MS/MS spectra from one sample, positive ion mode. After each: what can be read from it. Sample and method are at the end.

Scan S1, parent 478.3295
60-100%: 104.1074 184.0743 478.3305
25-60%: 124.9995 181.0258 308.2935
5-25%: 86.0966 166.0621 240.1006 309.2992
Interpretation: Ion formula C24H49NO6P+; adduct and structure open. Confidence 1.00. It comes off at 6.9 min.
Assigned peaks: m/z 86.0966 C5H12N+ | m/z 104.1074 C5H14NO+ | m/z 124.9995 C2H6O4P+ | m/z 166.0621 C5H13NO3P+ | m/z 181.0258 C5H10O5P+ | m/z 184.0743 C5H15NO4P+ | m/z 240.1006 C8H19NO5P+ | m/z 478.3305 C24H49NO6P+ (precursor)

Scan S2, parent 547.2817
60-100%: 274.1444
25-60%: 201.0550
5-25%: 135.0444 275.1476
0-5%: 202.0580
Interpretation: Ion formula C32H39N2O6+; adduct and structure open. Confidence 0.98. It comes off at 5.9 min.
Assigned peaks: m/z 135.0444 C8H7O2+ | m/z 201.0550 C12H9O3+ | m/z 274.1444 C16H20NO3+

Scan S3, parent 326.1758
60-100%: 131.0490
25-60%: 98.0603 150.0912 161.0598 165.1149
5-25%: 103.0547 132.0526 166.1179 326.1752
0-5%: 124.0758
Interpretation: Ion formula C20H24NO3+; adduct and structure open. Confidence 1.00. It comes off at 6.6 min.
Assigned peaks: m/z 98.0603 C5H8NO+ | m/z 103.0547 C8H7+ | m/z 124.0758 C7H10NO+ | m/z 131.0490 C9H7O+ | m/z 150.0912 C9H12NO+ | m/z 161.0598 C10H9O2+ | m/z 165.1149 C10H15NO+• | m/z 326.1752 C20H24NO3+ (precursor)

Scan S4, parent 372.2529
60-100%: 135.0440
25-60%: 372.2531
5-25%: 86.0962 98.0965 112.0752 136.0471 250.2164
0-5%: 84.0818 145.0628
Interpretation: Ion formula C23H34NO3+; adduct and structure open. Likely class: Benzodioxoles. Confidence 1.00. It comes off at 8.0 min.
Assigned peaks: m/z 86.0962 C5H12N+ | m/z 98.0965 C6H12N+ | m/z 112.0752 C6H10NO+ | m/z 135.0440 C8H7O2+ | m/z 250.2164 C16H28NO+ | m/z 372.2531 C23H34NO3+ (precursor)

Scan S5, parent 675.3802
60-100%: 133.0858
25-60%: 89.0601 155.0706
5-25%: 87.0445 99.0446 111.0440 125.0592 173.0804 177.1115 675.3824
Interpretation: Ion formula C30H59O16+; adduct and structure open. Another ion of the same compound would help confirm this. Confidence 0.92. It comes off at 3.9 min.
Assigned peaks: m/z 87.0445 C4H7O2+ | m/z 89.0601 C4H9O2+ | m/z 99.0446 C5H7O2+ | m/z 111.0440 C6H7O2+ | m/z 125.0592 C7H9O2+ | m/z 133.0858 C6H13O3+ | m/z 155.0706 C8H11O3+ | m/z 173.0804 C8H13O4+ | m/z 177.1115 C8H17O4+ | m/z 675.3824 C30H59O16+ (precursor)

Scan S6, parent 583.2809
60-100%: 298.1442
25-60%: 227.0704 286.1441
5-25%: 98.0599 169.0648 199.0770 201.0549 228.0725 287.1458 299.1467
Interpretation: Ion formula C35H39N2O6+; adduct and structure open. Confidence 0.94. It comes off at 6.1 min.
Assigned peaks: m/z 98.0599 C5H8NO+ | m/z 169.0648 C12H9O+ | m/z 201.0549 C12H9O3+ | m/z 227.0704 C14H11O3+ | m/z 286.1441 C17H20NO3+ | m/z 298.1442 C18H20NO3+

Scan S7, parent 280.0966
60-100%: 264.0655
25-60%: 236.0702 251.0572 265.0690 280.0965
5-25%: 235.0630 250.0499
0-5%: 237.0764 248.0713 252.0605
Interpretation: Likely formula C17H13NO3 ([M+H]+, ion C17H14NO3+). Confidence 0.92. It comes off at 5.8 min.
Possible structures for C17H13NO3 [M+H]+ (probability): Aristolactam BII, COc1cc2c3c(cc4ccccc4c3c1OC)N=C2O: 0.22 | COc1cc2ccnc3c2c(c1OC)-c1cc(O)ccc1-3: 0.07 | COc1cc2ccnc3c2c(c1OC)-c1c(O)cccc1-3: 0.04 | not listed: 0.67
Assigned peaks: m/z 236.0702 C15H10NO2+ (C2H4O lost) | m/z 248.0713 C16H10NO2+ (CH4O lost) | m/z 250.0499 C15H8NO3+ (C2H6 lost) | m/z 251.0572 C15H9NO3+• | m/z 264.0655 C16H10NO3+ (CH4 lost) | m/z 280.0965 C17H14NO3+ (precursor)

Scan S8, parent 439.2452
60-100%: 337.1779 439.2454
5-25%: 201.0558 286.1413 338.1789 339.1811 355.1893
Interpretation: Likely formula C25H36O5 ([M+Na]+, ion C25H36NaO5+). Confidence 0.96. It comes off at 7.5 min.
Assigned peaks: m/z 337.1779 C20H26NaO3+ | m/z 355.1893 C20H28NaO4+ (C5H8O lost) | m/z 439.2454 C25H36NaO5+ (precursor)

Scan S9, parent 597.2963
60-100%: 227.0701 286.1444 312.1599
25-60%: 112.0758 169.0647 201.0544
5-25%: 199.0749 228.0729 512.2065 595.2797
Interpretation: Likely formula C36H40N2O6 ([M+H]+, ion C36H41N2O6+). Confidence 0.98. It comes off at 7.3 min.
Possible structures for C36H40N2O6 [M+H]+ (probability): O=C(C1C=CC(C=Cc2ccc3c(c2)OCO3)C(C=Cc2ccc3c(c2)OCO3)C1C(=O)N1CCCCC1)N1CCCCC1: 0.07 | Pipercyclobutanamide B, O=C(C=CC1C(C=CC=Cc2ccc3c(c2)OCO3)C(C(=O)N2CCCCC2)C1c1ccc2c(c1)OCO2)N1CCCCC1: 0.05 | O=C(C=CC1C(C=Cc2ccc3c(c2)OCO3)C(C=Cc2ccc3c(c2)OCO3)C1C(=O)N1CCCCC1)N1CCCCC1: 0.04 | O=C(C=CC1C(C=Cc2ccc3c(c2)OCO3)C(C=CC(=O)N2CCCCC2)C1c1ccc2c(c1)OCO2)N1CCCCC1 (in silico): 0.04 | not listed: 0.80
Assigned peaks: m/z 112.0758 C6H10NO+ | m/z 169.0647 C12H9O+ | m/z 199.0749 C13H11O2+ | m/z 201.0544 C12H9O3+ | m/z 227.0701 C14H11O3+ | m/z 286.1444 C17H20NO3+ | m/z 312.1599 C19H22NO3+ | m/z 512.2065 C31H30NO6+ (C5H11N lost)

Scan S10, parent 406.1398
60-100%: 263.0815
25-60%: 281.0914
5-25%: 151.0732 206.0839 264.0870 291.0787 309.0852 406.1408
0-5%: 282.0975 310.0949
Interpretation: Likely formula C22H19N3O5 ([M+H]+, ion C22H20N3O5+). Confidence 0.98. It comes off at 5.0 min.
Possible structures for C22H19N3O5 [M+H]+ (probability): O=C(O)C1CCCN1C(=O)c1cc2c([nH]c3ccccc32)c(-c2ccc(CO)o2)n1 (in silico): 0.21 | not listed: 0.79
Assigned peaks: m/z 263.0815 C16H11N2O2+ | m/z 281.0914 C16H13N2O3+ | m/z 406.1408 C22H20N3O5+ (precursor)

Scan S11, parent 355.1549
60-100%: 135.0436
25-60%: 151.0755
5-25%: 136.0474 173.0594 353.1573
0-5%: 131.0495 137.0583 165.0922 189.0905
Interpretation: Ion formula C21H23O5+; adduct and structure open. Confidence 0.99. It comes off at 5.6 min.
Possible structures (probability): COc1ccc(CC2COC=C2Cc2ccc3c(c2)OCO3)cc1OC as [M+H]+ (in silico): 0.15 | 3,4-dimethoxy-3,4-desmethylenedioxycubebin, COc1ccc(CC2COC(O)C2Cc2ccc3c(c2)OCO3)cc1OC as [M+H-H2O]+: 0.13 | 9-Hydroxy-3,4-dimethoxy-3',4'-methylenoxy-9,9'-epoxylignan, COc1ccc(CC2C(Cc3ccc4c(c3)OCO4)COC2O)cc1OC as [M+H-H2O]+: 0.06 | not listed: 0.66
Assigned peaks: m/z 131.0495 C9H7O+ | m/z 135.0436 C8H7O2+ | m/z 151.0755 C9H11O2+ | m/z 173.0594 C11H9O2+ | m/z 189.0905 C12H13O2+

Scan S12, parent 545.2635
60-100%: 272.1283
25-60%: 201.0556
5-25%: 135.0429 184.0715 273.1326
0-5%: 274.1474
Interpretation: Unassigned. It comes off at 6.4 min.

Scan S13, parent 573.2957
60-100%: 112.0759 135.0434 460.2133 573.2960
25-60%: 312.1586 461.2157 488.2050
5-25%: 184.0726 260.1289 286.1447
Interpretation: Likely formula C34H40N2O6 ([M+H]+, ion C34H41N2O6+). Likely class: Benzodioxoles. Confidence 0.98. It comes off at 7.3 min.
Possible structures for C34H40N2O6 [M+H]+ (probability): O=C(C1C=CC(c2ccc3c(c2)OCO3)C(C(=O)N2CCCCC2)C1CCc1ccc2c(c1)OCO2)N1CCCCC1: 0.27 | O=C(C=CC1C(CCc2ccc3c(c2)OCO3)C(C(=O)N2CCCCC2)C1c1ccc2c(c1)OCO2)N1CCCCC1: 0.06 | O=C(C1C=CC(c2ccc3c(c2)OCO3)C(CCc2ccc3c(c2)OCO3)C1C(=O)N1CCCCC1)N1CCCCC1 (in silico): 0.05 | not listed: 0.62
Assigned peaks: m/z 112.0759 C6H10NO+ | m/z 135.0434 C8H7O2+ | m/z 184.0726 C9H12O4+• | m/z 260.1289 C15H18NO3+ | m/z 286.1447 C17H20NO3+ | m/z 312.1586 C19H22NO3+ | m/z 460.2133 C28H30NO5+ | m/z 573.2960 C34H41N2O6+ (precursor)

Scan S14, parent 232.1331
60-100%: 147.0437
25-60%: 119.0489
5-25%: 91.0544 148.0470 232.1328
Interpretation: Ion formula C14H18NO2+; adduct and structure open. Confidence 1.00. It comes off at 4.8 min.
Assigned peaks: m/z 91.0544 C7H7+ | m/z 119.0489 C8H7O+ | m/z 147.0437 C9H7O2+ (C5H11N lost) | m/z 232.1328 C14H18NO2+ (precursor)

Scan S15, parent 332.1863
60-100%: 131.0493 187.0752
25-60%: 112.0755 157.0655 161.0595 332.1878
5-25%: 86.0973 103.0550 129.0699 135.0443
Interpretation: Ion formula C19H26NO4+; adduct and structure open. Confidence 0.99. It comes off at 5.8 min.
Assigned peaks: m/z 86.0973 C5H12N+ | m/z 103.0550 C8H7+ | m/z 112.0755 C6H10NO+ | m/z 129.0699 C10H9+ | m/z 131.0493 C9H7O+ | m/z 135.0443 C8H7O2+ | m/z 157.0655 C11H9O+ | m/z 161.0595 C10H9O2+ | m/z 187.0752 C12H11O2+ | m/z 332.1878 C19H26NO4+ (precursor)

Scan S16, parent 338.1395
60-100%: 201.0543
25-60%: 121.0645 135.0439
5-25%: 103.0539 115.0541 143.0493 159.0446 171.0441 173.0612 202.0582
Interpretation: Ion formula C20H20NO4+; adduct and structure open. Confidence 1.00. It comes off at 5.5 min.
Assigned peaks: m/z 103.0539 C8H7+ | m/z 115.0541 C9H7+ | m/z 121.0645 C8H9O+ | m/z 135.0439 C8H7O2+ | m/z 143.0493 C10H7O+ | m/z 159.0446 C10H7O2+ | m/z 171.0441 C11H7O2+ | m/z 201.0543 C12H9O3+

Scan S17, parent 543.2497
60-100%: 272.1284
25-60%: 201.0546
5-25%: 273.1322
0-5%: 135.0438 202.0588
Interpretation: Ion formula C32H35N2O6+; adduct and structure open. Confidence 1.00. It comes off at 5.6 min.
Assigned peaks: m/z 135.0438 C8H7O2+ | m/z 201.0546 C12H9O3+ | m/z 272.1284 C16H18NO3+

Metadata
Source given for the study: food metagenome
MS platform: maXis
Sample: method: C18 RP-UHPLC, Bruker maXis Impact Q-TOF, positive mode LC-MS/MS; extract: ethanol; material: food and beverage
Project: Global Foodomics dataset 3500
